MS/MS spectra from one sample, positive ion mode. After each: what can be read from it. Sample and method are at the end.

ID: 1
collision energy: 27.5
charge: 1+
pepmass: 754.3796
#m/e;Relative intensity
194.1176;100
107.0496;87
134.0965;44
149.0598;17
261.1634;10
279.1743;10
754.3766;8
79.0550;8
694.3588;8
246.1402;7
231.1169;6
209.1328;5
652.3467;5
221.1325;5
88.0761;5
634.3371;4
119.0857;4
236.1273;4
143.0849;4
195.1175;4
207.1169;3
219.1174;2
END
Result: C41H56NO12+; most likely C41H55NO12 as [M+H]+. No structure assigned. Class: Prenol lipids.
Peak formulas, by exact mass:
754.3766 C41H56NO12+ (precursor)
694.3588 C39H52NO10+ (C2H4O2 lost)
652.3467 C37H50NO9+ (C4H6O3 lost)
634.3371 C37H48NO8+ (C4H8O4 lost)
279.1743 C20H23O+
261.1634 C20H21+
231.1169 C18H15+
221.1325 C17H17+
209.1328 C16H17+
194.1176 C11H16NO2+
149.0598 C9H9O2+
134.0965 C9H12N+
119.0857 C9H11+
107.0496 C7H7O+
88.0761 C4H10NO+
79.0550 C6H7+
Candidates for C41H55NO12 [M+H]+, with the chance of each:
C=C1C(OC(=O)CC(c2ccccc2)N(C)C)CC(OC(C)=O)C2(C)C(OC(C)=O)C(OC(C)=O)C3=C(C)C(OC(C)=O)CC(C(OC(C)=O)C12)C3(C)C (in silico), p=0.12
not listed, p=0.88

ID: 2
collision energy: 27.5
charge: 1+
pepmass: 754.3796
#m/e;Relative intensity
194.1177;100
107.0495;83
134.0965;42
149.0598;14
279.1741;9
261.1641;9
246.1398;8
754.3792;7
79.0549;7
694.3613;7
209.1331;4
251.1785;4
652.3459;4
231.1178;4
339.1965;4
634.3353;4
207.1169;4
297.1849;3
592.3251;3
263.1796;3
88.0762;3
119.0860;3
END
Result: C41H56NO12+; most likely C41H55NO12 as [M+H]+. No structure assigned. Class: Prenol lipids.
Peak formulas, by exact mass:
754.3792 C41H56NO12+ (precursor)
279.1741 C20H23O+
261.1641 C20H21+
231.1178 C18H15+
209.1331 C16H17+
194.1177 C11H16NO2+
149.0598 C9H9O2+
134.0965 C9H12N+
107.0495 C7H7O+
79.0549 C6H7+
Candidates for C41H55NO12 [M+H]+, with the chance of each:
C=C1C(OC(=O)CC(c2ccccc2)N(C)C)CC(OC(C)=O)C2(C)C(OC(C)=O)C(OC(C)=O)C3=C(C)C(OC(C)=O)CC(C(OC(C)=O)C12)C3(C)C (in silico), p=0.12
not listed, p=0.88

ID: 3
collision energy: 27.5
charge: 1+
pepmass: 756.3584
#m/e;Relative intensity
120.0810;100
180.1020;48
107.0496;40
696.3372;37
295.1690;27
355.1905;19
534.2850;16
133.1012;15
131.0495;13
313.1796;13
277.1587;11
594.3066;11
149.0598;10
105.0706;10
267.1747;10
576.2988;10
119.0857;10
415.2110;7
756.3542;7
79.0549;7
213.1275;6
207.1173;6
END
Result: C40H54NO13+; most likely C40H53NO13 as [M+H]+. No structure assigned. Class: Prenol lipids.
Peak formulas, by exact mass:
756.3542 C40H54NO13+ (precursor)
696.3372 C38H50NO11+ (C2H4O2 lost)
594.3066 C34H44NO8+ (C6H10O5 lost)
534.2850 C32H40NO6+
415.2110 C24H31O6+
355.1905 C22H27O4+
313.1796 C20H25O3+
295.1690 C20H23O2+
277.1587 C20H21O+
267.1747 C19H23O+
213.1275 C15H17O+
207.1173 C16H15+
180.1020 C10H14NO2+
149.0598 C9H9O2+
133.1012 C10H13+
131.0495 C9H7O+
120.0810 C8H10N+
119.0857 C9H11+
107.0496 C7H7O+
105.0706 C8H9+
79.0549 C6H7+

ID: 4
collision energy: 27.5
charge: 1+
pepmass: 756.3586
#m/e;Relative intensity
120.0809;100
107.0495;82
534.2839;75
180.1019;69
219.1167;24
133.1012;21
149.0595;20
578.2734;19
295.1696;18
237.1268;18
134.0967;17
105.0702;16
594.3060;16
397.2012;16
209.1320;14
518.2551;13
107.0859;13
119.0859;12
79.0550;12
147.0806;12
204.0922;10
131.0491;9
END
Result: C40H54NO13+; most likely C40H53NO13 as [M+H]+. No structure assigned. Class: Prenol lipids.
Peak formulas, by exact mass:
594.3060 C34H44NO8+ (C6H10O5 lost)
578.2734 C30H42O11+•
534.2839 C32H40NO6+
518.2551 C31H36NO6+
397.2012 C24H29O5+
295.1696 C20H23O2+
237.1268 C17H17O+
219.1167 C17H15+
209.1320 C16H17+
180.1019 C10H14NO2+
149.0595 C9H9O2+
147.0806 C10H11O+
134.0967 C9H12N+
133.1012 C10H13+
131.0491 C9H7O+
120.0809 C8H10N+
119.0859 C9H11+
107.0859 C8H11+
107.0495 C7H7O+
105.0702 C8H9+
79.0550 C6H7+

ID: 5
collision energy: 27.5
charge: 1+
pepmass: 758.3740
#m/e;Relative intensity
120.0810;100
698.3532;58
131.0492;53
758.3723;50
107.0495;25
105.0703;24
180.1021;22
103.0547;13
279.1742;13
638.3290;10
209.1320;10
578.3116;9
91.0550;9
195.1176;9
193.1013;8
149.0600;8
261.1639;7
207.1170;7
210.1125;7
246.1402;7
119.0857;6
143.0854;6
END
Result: C40H56NO13+; most likely C40H55NO13 as [M+H]+. No structure assigned.
Peak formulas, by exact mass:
758.3723 C40H56NO13+ (precursor)
698.3532 C38H52NO11+ (C2H4O2 lost)
638.3290 C33H50O12+•
578.3116 C34H44NO7+ (C6H12O6 lost)
279.1742 C20H23O+
261.1639 C20H21+
210.1125 C11H16NO3+
209.1320 C16H17+
207.1170 C16H15+
195.1176 C15H15+
193.1013 C15H13+
180.1021 C10H14NO2+
149.0600 C9H9O2+
143.0854 C11H11+
131.0492 C9H7O+
120.0810 C8H10N+
119.0857 C9H11+
107.0495 C7H7O+
105.0703 C8H9+
103.0547 C8H7+
91.0550 C7H7+

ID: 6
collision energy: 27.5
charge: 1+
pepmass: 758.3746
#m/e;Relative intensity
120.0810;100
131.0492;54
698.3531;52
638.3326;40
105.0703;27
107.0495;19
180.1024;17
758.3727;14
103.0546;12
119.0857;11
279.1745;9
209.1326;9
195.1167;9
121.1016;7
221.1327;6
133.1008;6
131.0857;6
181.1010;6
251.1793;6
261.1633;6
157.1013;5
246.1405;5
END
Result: C40H56NO13+; most likely C40H55NO13 as [M+H]+. No structure assigned.
Peak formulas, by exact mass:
758.3727 C40H56NO13+ (precursor)
698.3531 C38H52NO11+ (C2H4O2 lost)
638.3326 C36H48NO9+ (C4H8O4 lost)
279.1745 C20H23O+
261.1633 C20H21+
251.1793 C19H23+
221.1327 C17H17+
209.1326 C16H17+
195.1167 C15H15+
181.1010 C14H13+
180.1024 C10H14NO2+
157.1013 C12H13+
133.1008 C10H13+
131.0857 C10H11+
131.0492 C9H7O+
121.1016 C9H13+
120.0810 C8H10N+
119.0857 C9H11+
107.0495 C7H7O+
105.0703 C8H9+
103.0546 C8H7+

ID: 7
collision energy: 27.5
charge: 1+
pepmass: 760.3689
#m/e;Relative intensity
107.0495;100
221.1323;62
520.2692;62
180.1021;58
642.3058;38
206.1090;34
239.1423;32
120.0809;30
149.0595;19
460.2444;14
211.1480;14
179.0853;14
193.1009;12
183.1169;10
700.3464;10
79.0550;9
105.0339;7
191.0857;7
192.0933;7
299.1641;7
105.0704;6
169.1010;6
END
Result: C43H54NO11+; most likely C43H53NO11 as [M+H]+. No structure assigned. Class: Prenol lipids.
Peak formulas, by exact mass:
642.3058 C38H44NO8+ (C5H10O3 lost)
520.2692 C31H38NO6+
299.1641 C19H23O3+
239.1423 C17H19O+
221.1323 C17H17+
211.1480 C16H19+
206.1090 C16H14+•
193.1009 C15H13+
191.0857 C15H11+
183.1169 C14H15+
180.1021 C10H14NO2+
179.0853 C14H11+
169.1010 C13H13+
149.0595 C9H9O2+
120.0809 C8H10N+
107.0495 C7H7O+
105.0704 C8H9+
105.0339 C7H5O+
79.0550 C6H7+
Candidates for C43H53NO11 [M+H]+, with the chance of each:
C=C1C(OC(=O)CC(NC)c2ccccc2)CC(OC(C)=O)C2(C)C1CC1(C(C)(C)O)CC(OC(C)=O)C(C)=C1C(OC(=O)c1ccccc1)C2OC(C)=O, p=0.20
not listed, p=0.80

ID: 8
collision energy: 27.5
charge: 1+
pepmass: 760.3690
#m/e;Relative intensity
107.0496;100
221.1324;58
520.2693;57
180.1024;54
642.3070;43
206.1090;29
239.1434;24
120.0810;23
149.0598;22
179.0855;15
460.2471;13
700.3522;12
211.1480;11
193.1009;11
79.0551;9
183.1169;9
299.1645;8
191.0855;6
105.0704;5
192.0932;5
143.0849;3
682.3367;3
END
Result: C43H54NO11+; most likely C43H53NO11 as [M+H]+. No structure assigned. Class: Prenol lipids.
Peak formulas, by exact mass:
642.3070 C38H44NO8+ (C5H10O3 lost)
520.2693 C31H38NO6+
460.2471 C26H36O7+•
299.1645 C19H23O3+
239.1434 C17H19O+
221.1324 C17H17+
211.1480 C16H19+
206.1090 C16H14+•
193.1009 C15H13+
191.0855 C15H11+
183.1169 C14H15+
180.1024 C10H14NO2+
179.0855 C14H11+
149.0598 C9H9O2+
120.0810 C8H10N+
107.0496 C7H7O+
105.0704 C8H9+
79.0551 C6H7+
Candidates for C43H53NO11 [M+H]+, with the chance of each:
C=C1C(OC(=O)CC(NC)c2ccccc2)CC(OC(C)=O)C2(C)C1CC1(C(C)(C)O)CC(OC(C)=O)C(C)=C1C(OC(=O)c1ccccc1)C2OC(C)=O, p=0.20
not listed, p=0.80

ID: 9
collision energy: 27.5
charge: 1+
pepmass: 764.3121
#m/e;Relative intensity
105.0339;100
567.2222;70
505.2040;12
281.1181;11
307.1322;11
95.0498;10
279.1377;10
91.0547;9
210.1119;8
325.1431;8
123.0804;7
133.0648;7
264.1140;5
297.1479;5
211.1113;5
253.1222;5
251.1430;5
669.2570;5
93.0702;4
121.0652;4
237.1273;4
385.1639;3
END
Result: C37H50NO16+; most likely C37H46O16 as [M+NH4]+. No structure assigned.
Peak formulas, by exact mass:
567.2222 C31H35O10+ (C6H15NO6 lost)
325.1431 C20H21O4+
307.1322 C20H19O3+
297.1479 C19H21O3+
281.1181 C18H17O3+
279.1377 C19H19O2+
253.1222 C17H17O2+
251.1430 C18H19O+
237.1273 C17H17O+
211.1113 C15H15O+
210.1119 C11H16NO3+
133.0648 C9H9O+
123.0804 C8H11O+
121.0652 C8H9O+
105.0339 C7H5O+
95.0498 C6H7O+
93.0702 C7H9+
91.0547 C7H7+

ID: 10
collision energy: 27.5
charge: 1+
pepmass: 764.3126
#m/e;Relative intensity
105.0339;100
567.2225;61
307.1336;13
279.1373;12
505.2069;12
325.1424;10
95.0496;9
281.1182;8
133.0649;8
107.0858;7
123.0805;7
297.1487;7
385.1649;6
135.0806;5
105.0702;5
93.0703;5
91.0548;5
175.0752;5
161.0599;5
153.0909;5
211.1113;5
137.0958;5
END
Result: C37H50NO16+; most likely C37H46O16 as [M+NH4]+. No structure assigned.
Peak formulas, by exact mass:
567.2225 C31H35O10+ (C6H15NO6 lost)
505.2069 C26H33O10+
385.1649 C22H25O6+
307.1336 C20H19O3+
297.1487 C19H21O3+
281.1182 C18H17O3+
279.1373 C19H19O2+
211.1113 C15H15O+
175.0752 C11H11O2+
161.0599 C10H9O2+
153.0909 C9H13O2+
137.0958 C9H13O+
135.0806 C9H11O+
133.0649 C9H9O+
123.0805 C8H11O+
107.0858 C8H11+
105.0702 C8H9+
105.0339 C7H5O+
95.0496 C6H7O+
93.0703 C7H9+
91.0548 C7H7+

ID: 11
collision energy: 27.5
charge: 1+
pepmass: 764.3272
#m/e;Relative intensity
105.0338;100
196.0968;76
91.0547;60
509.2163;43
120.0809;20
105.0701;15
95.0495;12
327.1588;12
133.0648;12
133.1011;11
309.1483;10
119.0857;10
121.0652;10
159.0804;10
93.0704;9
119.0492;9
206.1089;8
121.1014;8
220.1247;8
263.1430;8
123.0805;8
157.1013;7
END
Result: C41H50NO13+; most likely C41H49NO13 as [M+H]+. No structure assigned. Class: Prenol lipids.
Peak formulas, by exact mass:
509.2163 C29H33O8+
327.1588 C20H23O4+
309.1483 C20H21O3+
263.1430 C19H19O+
196.0968 C10H14NO3+
159.0804 C11H11O+
157.1013 C12H13+
133.1011 C10H13+
133.0648 C9H9O+
123.0805 C8H11O+
121.1014 C9H13+
121.0652 C8H9O+
120.0809 C8H10N+
119.0857 C9H11+
119.0492 C8H7O+
105.0701 C8H9+
105.0338 C7H5O+
95.0495 C6H7O+
93.0704 C7H9+
91.0547 C7H7+
Candidates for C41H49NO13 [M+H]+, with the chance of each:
CNC(c1ccccc1)C(O)C(=O)OC1CC2(O)C(OC(=O)c3ccccc3)C3C4(OC(C)=O)COC4CC(O)C3(C)C(=O)C(OC(C)=O)C(=C1C)C2(C)C (in silico), p=0.07
CCC(=O)NC(c1ccccc1)C(O)C(=O)OC1CC2(O)C(OC(=O)c3ccccc3)C3C4(OC(C)=O)COC4CC(O)C3(C)C(=O)C(O)C(=C1C)C2(C)C, p=0.06
not listed, p=0.87

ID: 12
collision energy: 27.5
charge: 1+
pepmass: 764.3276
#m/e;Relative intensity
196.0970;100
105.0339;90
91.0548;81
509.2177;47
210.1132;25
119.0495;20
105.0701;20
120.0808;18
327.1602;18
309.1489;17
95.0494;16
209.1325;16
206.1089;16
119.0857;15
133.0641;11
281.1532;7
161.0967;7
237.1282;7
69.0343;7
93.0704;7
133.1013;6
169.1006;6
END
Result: C41H50NO13+; most likely C41H49NO13 as [M+H]+. No structure assigned. Class: Prenol lipids.
Peak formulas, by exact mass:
509.2177 C29H33O8+
327.1602 C20H23O4+
309.1489 C20H21O3+
281.1532 C19H21O2+
237.1282 C17H17O+
210.1132 C11H16NO3+
209.1325 C16H17+
206.1089 C16H14+•
196.0970 C10H14NO3+
169.1006 C13H13+
161.0967 C11H13O+
133.1013 C10H13+
133.0641 C9H9O+
120.0808 C8H10N+
119.0857 C9H11+
119.0495 C8H7O+
105.0701 C8H9+
105.0339 C7H5O+
95.0494 C6H7O+
93.0704 C7H9+
91.0548 C7H7+
69.0343 C4H5O+
Candidates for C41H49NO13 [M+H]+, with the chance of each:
CNC(c1ccccc1)C(O)C(=O)OC1CC2(O)C(OC(=O)c3ccccc3)C3C4(OC(C)=O)COC4CC(O)C3(C)C(=O)C(OC(C)=O)C(=C1C)C2(C)C (in silico), p=0.07
CCC(=O)NC(c1ccccc1)C(O)C(=O)OC1CC2(O)C(OC(=O)c3ccccc3)C3C4(OC(C)=O)COC4CC(O)C3(C)C(=O)C(O)C(=C1C)C2(C)C, p=0.06
not listed, p=0.87

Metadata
Source given for the study: Taxus wallichiana var. chinensis
MS platform: Q Exactive
Title: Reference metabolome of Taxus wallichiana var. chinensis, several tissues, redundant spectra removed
